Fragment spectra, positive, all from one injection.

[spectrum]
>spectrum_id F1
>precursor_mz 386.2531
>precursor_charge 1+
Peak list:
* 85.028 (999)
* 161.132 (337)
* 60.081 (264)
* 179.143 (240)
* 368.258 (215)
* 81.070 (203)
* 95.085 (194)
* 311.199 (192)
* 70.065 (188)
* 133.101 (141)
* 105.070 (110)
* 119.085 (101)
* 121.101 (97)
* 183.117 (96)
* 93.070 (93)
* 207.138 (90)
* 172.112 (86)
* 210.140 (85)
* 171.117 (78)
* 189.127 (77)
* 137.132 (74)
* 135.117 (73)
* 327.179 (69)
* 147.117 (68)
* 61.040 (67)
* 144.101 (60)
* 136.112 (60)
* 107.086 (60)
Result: CAR 13:2;O2, C20H35NO6, [M+H]+; acylcarnitine by its class-specific fragments. Eluted at 232 s.
Peaks:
  327.179: C17H27O6+ (loss of C3H9N)
  207.138: C13H19O2+ (loss of C7H17NO4)
  189.127: C13H17O+ (loss of C7H19NO5)
  183.117: C14H15+
  179.143: C12H19O+
  172.112: C12H14N+
  171.117: C13H15+
  161.132: C12H17+
  147.117: C11H15+
  144.101: C7H14NO2+
  137.132: C10H17+
  136.112: C9H14N+
  135.117: C10H15+
  133.101: C10H13+
  121.101: C9H13+
  119.085: C9H11+
  107.086: C8H11+
  105.070: C8H9+
  95.085: C7H11+
  93.070: C7H9+
  85.028: C4H5O2+
  81.070: C6H9+
  70.065: C4H8N+
  60.081: C3H10N+

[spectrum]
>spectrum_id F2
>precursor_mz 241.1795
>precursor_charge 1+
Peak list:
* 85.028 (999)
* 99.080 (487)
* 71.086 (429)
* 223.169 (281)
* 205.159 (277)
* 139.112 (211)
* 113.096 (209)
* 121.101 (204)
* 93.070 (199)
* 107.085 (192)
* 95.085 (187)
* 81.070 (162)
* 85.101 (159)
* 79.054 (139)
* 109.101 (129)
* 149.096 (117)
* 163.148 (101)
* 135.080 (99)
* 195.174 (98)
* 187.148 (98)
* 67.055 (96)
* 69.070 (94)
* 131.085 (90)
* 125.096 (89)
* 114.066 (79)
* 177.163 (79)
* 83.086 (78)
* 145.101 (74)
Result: The ion is C14H25O3+. (p = 0.99). Eluted at 233 s.
Peaks:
  223.169: C14H23O2+ (loss of H2O)
  205.159: C14H21O+ (loss of 2 H2O)
  195.174: C13H23O+ (loss of CH2O2)
  187.148: C14H19+ (loss of 3 H2O)
  177.163: C13H21+ (loss of CH2O2 + H2O)
  163.148: C12H19+ (loss of C2H6O3)
  145.101: C11H13+ (loss of C3H12O3)
  139.112: C9H15O+ (loss of C5H10O2)
  131.085: C10H11+ (loss of C4H14O3)
  125.096: C8H13O+ (loss of C6H12O2)
  121.101: C9H13+ (loss of C5H12O3)
  113.096: C7H13O+ (loss of C7H12O2)
  109.101: C8H13+ (loss of C6H12O3)
  107.085: C8H11+ (loss of C6H14O3)
  99.080: C6H11O+ (loss of C8H14O2)
  95.085: C7H11+ (loss of C7H14O3)
  93.070: C7H9+ (loss of C7H16O3)
  85.101: C6H13+ (loss of C8H12O3)
  85.028: C4H5O2+ (loss of C10H20O)
  83.086: C6H11+ (loss of C8H14O3)
  81.070: C6H9+ (loss of C8H16O3)
  79.054: C6H7+ (loss of C8H18O3)
  71.086: C5H11+ (loss of C9H14O3)
  69.070: C5H9+ (loss of C9H16O3)
  67.055: C5H7+ (loss of C9H18O3)

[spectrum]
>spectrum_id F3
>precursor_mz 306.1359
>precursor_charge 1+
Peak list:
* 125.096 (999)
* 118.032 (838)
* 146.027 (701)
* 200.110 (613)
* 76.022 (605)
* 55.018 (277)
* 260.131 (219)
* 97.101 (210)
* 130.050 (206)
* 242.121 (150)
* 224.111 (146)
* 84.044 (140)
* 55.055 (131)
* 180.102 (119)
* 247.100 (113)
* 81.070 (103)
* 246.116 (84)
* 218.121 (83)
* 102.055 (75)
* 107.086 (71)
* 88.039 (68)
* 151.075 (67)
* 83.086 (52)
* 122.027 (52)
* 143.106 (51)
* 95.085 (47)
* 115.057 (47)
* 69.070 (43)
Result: C13H24NO5S+; most likely C13H23NO5S as [M+H]+. No structure assigned. (p = 0.97). Eluted at 233 s.
Peaks:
  260.131: C12H22NO3S+ (loss of CH2O2)
  247.100: C11H19O4S+ (loss of C2H5NO)
  246.116: C11H20NO3S+ (loss of C2H4O2)
  242.121: C12H20NO2S+ (loss of CH2O2 + H2O)
  224.111: C12H18NOS+ (loss of CH6O4)
  218.121: C10H20NO2S+ (loss of C3H4O3)
  200.110: C10H18NOS+ (loss of C3H6O4)
  180.102: C10H14NO2+ (loss of C3H10O3S)
  151.075: C9H11O2+ (loss of C4H13NO3S)
  146.027: C5H8NO2S+ (loss of C8H16O3)
  143.106: C8H15O2+ (loss of C5H9NO3S)
  130.050: C5H8NO3+ (loss of C8H16O2S)
  125.096: C8H13O+ (loss of C5H11NO4S)
  122.027: C3H8NO2S+ (loss of C10H16O3)
  118.032: C4H8NOS+ (loss of C9H16O4)
  115.057: C6H11S+ (loss of C7H13NO5)
  107.086: C8H11+ (loss of C5H13NO5S)
  102.055: C4H8NO2+
  97.101: C7H13+
  95.085: C7H11+
  88.039: C3H6NO2+
  84.044: C4H6NO+
  83.086: C6H11+
  81.070: C6H9+
  76.022: C2H6NS+
  69.070: C5H9+
  55.055: C4H7+
  55.018: C3H3O+

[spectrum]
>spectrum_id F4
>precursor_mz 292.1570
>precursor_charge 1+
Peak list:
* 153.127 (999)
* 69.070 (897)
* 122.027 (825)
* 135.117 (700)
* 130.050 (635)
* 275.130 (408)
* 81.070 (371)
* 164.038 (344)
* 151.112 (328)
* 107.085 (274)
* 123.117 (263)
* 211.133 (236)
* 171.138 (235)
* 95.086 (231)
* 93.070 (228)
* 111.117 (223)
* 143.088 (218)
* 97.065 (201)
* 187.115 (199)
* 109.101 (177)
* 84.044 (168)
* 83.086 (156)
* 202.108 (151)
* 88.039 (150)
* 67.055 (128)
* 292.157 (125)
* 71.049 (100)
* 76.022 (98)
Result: The ion is C13H26NO4S+. (p = 0.99). Eluted at 234 s.
Peaks:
  292.157: C13H26NO4S+ precursor
  275.130: C13H23O4S+ (loss of NH3)
  211.133: C12H19O3+ (loss of CH7NOS)
  202.108: C9H16NO4+ (loss of C4H10S)
  187.115: C10H19OS+ (loss of C3H7NO3)
  171.138: C10H19O2+ (loss of C3H7NO2S)
  164.038: C5H10NO3S+ (loss of C8H16O)
  153.127: C10H17O+ (loss of C3H9NO3S)
  151.112: C10H15O+ (loss of C3H11NO3S)
  135.117: C10H15+ (loss of C3H11NO4S)
  130.050: C5H8NO3+ (loss of C8H18OS)
  123.117: C9H15+ (loss of C4H11NO4S)
  122.027: C3H8NO2S+ (loss of C10H18O2)
  111.117: C8H15+ (loss of C5H11NO4S)
  109.101: C8H13+ (loss of C5H13NO4S)
  107.085: C8H11+ (loss of C5H15NO4S)
  97.065: C6H9O+ (loss of C7H17NO3S)
  95.086: C7H11+ (loss of C6H15NO4S)
  93.070: C7H9+ (loss of C6H17NO4S)
  88.039: C3H6NO2+
  84.044: C4H6NO+
  83.086: C6H11+
  81.070: C6H9+
  76.022: C2H6NS+
  71.049: C4H7O+
  69.070: C5H9+
  67.055: C5H7+

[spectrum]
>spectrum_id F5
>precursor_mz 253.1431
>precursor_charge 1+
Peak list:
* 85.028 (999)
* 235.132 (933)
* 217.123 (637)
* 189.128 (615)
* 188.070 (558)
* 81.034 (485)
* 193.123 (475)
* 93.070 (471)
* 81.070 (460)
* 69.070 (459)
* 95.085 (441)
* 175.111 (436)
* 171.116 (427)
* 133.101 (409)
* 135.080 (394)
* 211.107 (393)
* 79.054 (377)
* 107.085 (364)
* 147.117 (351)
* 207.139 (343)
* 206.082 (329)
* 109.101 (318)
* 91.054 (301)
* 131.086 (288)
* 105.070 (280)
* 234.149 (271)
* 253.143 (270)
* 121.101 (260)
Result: The ion is C14H21O4+. (p = 1.00). Eluted at 235 s.
Peaks:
  253.143: C14H21O4+ precursor
  235.132: C14H19O3+ (loss of H2O)
  217.123: C14H17O2+ (loss of 2 H2O)
  207.139: C13H19O2+ (loss of CH2O2)
  193.123: C12H17O2+ (loss of C2H4O2)
  189.128: C13H17O+ (loss of CH2O2 + H2O)
  175.111: C12H15O+ (loss of C2H6O3)
  171.116: C13H15+ (loss of CH6O4)
  147.117: C11H15+ (loss of C3H6O4)
  135.080: C9H11O+ (loss of C5H10O3)
  133.101: C10H13+ (loss of C4H8O4)
  131.086: C10H11+ (loss of C4H10O4)
  121.101: C9H13+ (loss of C5H8O4)
  109.101: C8H13+ (loss of C6H8O4)
  107.085: C8H11+ (loss of C6H10O4)
  105.070: C8H9+ (loss of C6H12O4)
  95.085: C7H11+ (loss of C7H10O4)
  93.070: C7H9+ (loss of C7H12O4)
  91.054: C7H7+ (loss of C7H14O4)
  85.028: C4H5O2+ (loss of C10H16O2)
  81.070: C6H9+ (loss of C8H12O4)
  81.034: C5H5O+ (loss of C9H16O3)
  79.054: C6H7+ (loss of C8H14O4)
  69.070: C5H9+ (loss of C9H12O4)

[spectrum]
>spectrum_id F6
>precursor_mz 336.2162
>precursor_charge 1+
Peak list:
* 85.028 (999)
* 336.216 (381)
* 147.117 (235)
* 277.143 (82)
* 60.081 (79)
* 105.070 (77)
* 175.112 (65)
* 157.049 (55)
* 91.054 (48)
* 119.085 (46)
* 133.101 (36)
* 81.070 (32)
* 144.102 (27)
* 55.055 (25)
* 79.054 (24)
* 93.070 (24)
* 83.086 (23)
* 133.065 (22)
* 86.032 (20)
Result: The ion is C19H30NO4+. (p = 1.00). Eluted at 238 s.
Peaks:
  336.216: C19H30NO4+ precursor
  277.143: C16H21O4+ (loss of C3H9N)
  175.112: C12H15O+ (loss of C7H15NO3)
  157.049: C7H9O4+ (loss of C12H21N)
  147.117: C11H15+ (loss of C8H15NO4)
  119.085: C9H11+
  105.070: C8H9+
  91.054: C7H7+
  85.028: C4H5O2+
  60.081: C3H10N+

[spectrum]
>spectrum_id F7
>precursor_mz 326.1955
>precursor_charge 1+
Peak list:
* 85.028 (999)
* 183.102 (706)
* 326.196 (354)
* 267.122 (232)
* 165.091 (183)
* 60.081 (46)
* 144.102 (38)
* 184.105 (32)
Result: Lipid: CAR 10:3;O (C17H27NO5, [M+H]+). Eluted at 238 s.
Peaks:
  326.196: C17H28NO5+ precursor
  267.122: C14H19O5+ (loss of C3H9N)
  183.102: C10H15O3+ (loss of C7H13NO2)
  165.091: C10H13O2+ (loss of C7H15NO3)
  85.028: C4H5O2+
  60.081: C3H10N+

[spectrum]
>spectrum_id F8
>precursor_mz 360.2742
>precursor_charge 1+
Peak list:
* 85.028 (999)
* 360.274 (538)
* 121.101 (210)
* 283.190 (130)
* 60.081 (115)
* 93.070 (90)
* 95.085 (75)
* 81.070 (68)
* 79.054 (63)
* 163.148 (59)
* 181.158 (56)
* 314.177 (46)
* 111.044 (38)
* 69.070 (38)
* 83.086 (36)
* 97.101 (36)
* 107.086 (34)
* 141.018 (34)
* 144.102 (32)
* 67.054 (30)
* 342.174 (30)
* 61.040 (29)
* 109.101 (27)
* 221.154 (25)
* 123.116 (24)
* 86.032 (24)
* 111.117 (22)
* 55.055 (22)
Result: CAR 12:0;O, C19H37NO5, [M+H]+; acylcarnitine by its class-specific fragments. Eluted at 239 s.
Peaks:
  360.274: C19H38NO5+ precursor
  283.190: C16H27O4+ (loss of C3H11NO)
  181.158: C12H21O+ (loss of C7H17NO4)
  163.148: C12H19+ (loss of C7H19NO5)
  121.101: C9H13+
  95.085: C7H11+
  93.070: C7H9+
  85.028: C4H5O2+
  81.070: C6H9+
  79.054: C6H7+
  60.081: C3H10N+

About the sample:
Organism or sample type: Homo sapiens
MS platform: Q Exactive
Preparation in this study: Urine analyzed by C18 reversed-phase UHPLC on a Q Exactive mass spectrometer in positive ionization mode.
Sample metadata: method: C18 RP-UHPLC positive mode, Q Exactive; material: urine; clinical group: healthy
Dataset: SEED Grants - - Urine
